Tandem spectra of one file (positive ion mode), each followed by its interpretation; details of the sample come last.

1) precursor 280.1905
strong (>30%): 109.0649 [C7H9O+] 180.1384 [C11H18NO+] 262.1800 [C16H24NO2+ (loss of H2O)]
medium (5-30%): 82.9449 110.0682 127.0755 [C7H11O2+] 149.0598 [C9H9O2+] 154.1226 [C9H16NO+] 181.1421 263.1844 264.1959 280.1913 [C16H26NO3+ (precursor)]
weak (<5%): 90.9766 101.0597 [C5H9O2+] 210.1488 [C12H20NO2+ (loss of C4H6O)]
Assignment: The ion is C16H26NO3+. RT 237 s.

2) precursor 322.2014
strong (>30%): 154.1227 [C9H16NO+]
medium (5-30%): 125.0597 [C7H9O2+] 151.0753 [C9H11O2+] 155.1260 169.0859 [C9H13O3+] 304.1900 [C18H26NO3+ (loss of H2O)] 305.1942 322.2021 [C18H28NO4+ (precursor)]
weak (<5%): 59.0496 [C3H7O+] 123.0805 [C8H11O+] 163.0755 [C10H11O2+]
Assignment: C18H28NO4+; most likely C18H27NO4 as [M+H]+. No structure assigned. RT 240 s.

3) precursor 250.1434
strong (>30%): 154.1226 [C9H16NO+ (loss of C5H4O2)] 250.1435 [C14H20NO3+ (precursor)]
medium (5-30%): 90.9767 91.8881 95.0855 [C7H11+] 97.0284 [C5H5O2+] 109.1013 [C8H13+] 110.0601 [C6H8NO+] 123.0805 [C8H11O+] 155.1260 204.1385 [C13H18NO+ (loss of CH2O2)]
weak (<5%): 98.0601 [C5H8NO+] 114.0548 [C5H8NO2+] 123.1173 [C9H15+] 209.9478 217.8810 222.1478 243.7263
Assignment: The ion is C14H20NO3+. RT 236 s.

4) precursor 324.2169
strong (>30%): 154.1227 [C9H16NO+] 306.2064 [C18H28NO3+ (loss of H2O)]
medium (5-30%): 81.0700 [C6H9+] 93.0700 [C7H9+] 107.0854 [C8H11+] 135.0807 [C9H11O+] 153.0911 [C9H13O2+] 155.1261 166.1225 [C10H16NO+] 192.1388 [C12H18NO+] 307.2095
weak (<5%): 94.0143 [CH4NO4+] 98.0573 182.8430 201.1215 290.7652 313.1190 324.2166 [C18H30NO4+ (precursor)]
Assignment: C18H30NO4+; most likely C18H29NO4 as [M+H]+. No structure assigned. RT 258 s.

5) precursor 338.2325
strong (>30%): 166.1227 [C10H16NO+] 320.2218 [C19H30NO3+ (loss of H2O)]
medium (5-30%): 149.0961 [C10H13O+] 154.1228 [C9H16NO+] 180.1387 [C11H18NO+] 194.1180 [C11H16NO2+] 302.2112 [C19H28NO2+ (loss of 2 H2O)] 321.2253
weak (<5%): 138.1283 [C9H16N+] 274.2164 [C18H28NO+ (loss of CH2O2 + H2O)] 292.2267 [C18H30NO2+ (loss of CH2O2)] 338.2333 [C19H32NO4+ (precursor)]
Assignment: C19H32NO4+; most likely C19H31NO4 as [M+H]+. No structure assigned. RT 258 s.

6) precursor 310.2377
strong (>30%): 154.1227 [C9H16NO+] 166.1225 [C10H16NO+] 209.1173 [C12H17O3+] 237.1120 292.2268 [C18H30NO2+ (loss of H2O)]
medium (5-30%): 57.0703 [C4H9+] 81.0699 [C6H9+] 90.9766 93.0698 [C7H9+] 95.0854 [C7H11+] 97.0648 [C6H9O+] 109.1014 [C8H13+] 137.0964 [C9H13O+] 139.1120 [C9H15O+] 210.1492 [C12H20NO2+] 269.1353 293.2107 [C18H29O3+ (loss of NH3)] 293.2308
Assignment: The ion is C18H32NO3+. RT 277 s.

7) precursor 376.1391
strong (>30%): 149.0598 [C9H9O2+] 193.0499 [C10H9O4+]
medium (5-30%): 91.8893 95.0856 [C7H11+] 97.0648 [C6H9O+] 105.0336 [C7H5O+] 149.0233 [C8H5O3+] 150.0630 155.1068 [C9H15O2+] 194.0537
weak (<5%): 93.0699 [C7H9+] 121.1012 [C9H13+] 123.0806 [C8H11O+] 183.1023 [C10H15O3+]
Assignment: C19H22NO7+; most likely C19H18O7 as [M+NH4]+. No structure assigned. Class: Benzene and substituted derivatives. RT 259 s.

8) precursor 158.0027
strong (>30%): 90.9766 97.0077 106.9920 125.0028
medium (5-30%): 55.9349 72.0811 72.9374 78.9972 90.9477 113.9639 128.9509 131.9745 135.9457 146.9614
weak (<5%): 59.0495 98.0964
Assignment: Unknown. RT 237 s.

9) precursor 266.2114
strong (>30%): 266.2114 [C16H28NO2+ (precursor)]
medium (5-30%): 154.1227 [C9H16NO+]
weak (<5%): 57.0703 [C4H9+] 60.0448 [C2H6NO+] 67.0545 [C5H7+] 69.0702 [C5H9+] 90.9766 95.0855 [C7H11+] 109.1013 [C8H13+] 123.1168 [C9H15+] 155.1261 166.1227 [C10H16NO+] 209.0795 226.2533 249.0412
Assignment: The ion is C16H28NO2+. RT 295 s.

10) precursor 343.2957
strong (>30%): 240.2321 [C15H30NO+]
medium (5-30%): 90.9766 179.0704 241.2354 291.1952
weak (<5%): 149.0597 [C9H9O2+]
Assignment: The ion is C19H39N2O3+. Class: Carboxylic acids and derivatives. RT 254 s.

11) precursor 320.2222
strong (>30%): 85.0648 [C5H9O+] 149.0962 [C10H13O+] 154.1228 [C9H16NO+] 192.1385 [C12H18NO+]
medium (5-30%): 107.0856 [C8H11+] 121.1015 [C9H13+] 131.0859 [C10H11+] 150.0997 163.0753 [C10H11O2+] 167.1066 [C10H15O2+] 302.2114 [C19H28NO2+ (loss of H2O)] 320.2219 [C19H30NO3+ (precursor)]
weak (<5%): 115.0755 [C6H11O2+] 166.1228 [C10H16NO+] 303.2147
Assignment: The ion is C19H30NO3+. RT 236 s.

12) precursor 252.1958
strong (>30%): 154.1227 [C9H16NO+ (loss of C6H10O)]
medium (5-30%): 80.9480 81.0700 [C6H9+] 99.0803 [C6H11O+] 107.0855 [C8H11+] 155.1261 252.1955 [C15H26NO2+ (precursor)]
weak (<5%): 123.0419
Assignment: The ion is C15H26NO2+. RT 283 s.

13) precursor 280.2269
strong (>30%): 154.1227 [C9H16NO+] 280.2270 [C17H30NO2+ (precursor)]
medium (5-30%): 109.1012 [C8H13+]
weak (<5%): 57.0703 [C4H9+] 67.0546 [C5H7+] 69.0702 [C5H9+] 81.0700 [C6H9+] 82.9449 83.0856 [C6H11+] 90.9767 91.8891 95.0854 [C7H11+] 107.0856 [C8H11+] 121.1011 [C9H13+] 155.1262 166.1226 [C10H16NO+] 216.9505 262.2165 [C17H28NO+ (loss of H2O)]
Assignment: The ion is C17H30NO2+. RT 312 s.

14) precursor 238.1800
strong (>30%): 105.0336 [C7H5O+] 154.1227 [C9H16NO+ (loss of C5H8O)]
medium (5-30%): 59.0496 [C3H7O+] 85.0649 [C5H9O+] 155.1258 163.0753 238.1800 [C14H24NO2+ (precursor)]
weak (<5%): 123.0804 [C8H11O+]
Assignment: The ion is C14H24NO2+. RT 249 s.

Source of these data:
Source: Homo sapiens
MS platform: Q Exactive
Preparation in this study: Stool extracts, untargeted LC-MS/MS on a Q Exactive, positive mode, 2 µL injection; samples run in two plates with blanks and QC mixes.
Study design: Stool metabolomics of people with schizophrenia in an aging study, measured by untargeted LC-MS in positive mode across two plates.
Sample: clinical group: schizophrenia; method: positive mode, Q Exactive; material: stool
Title: Schizophrenia and aging study
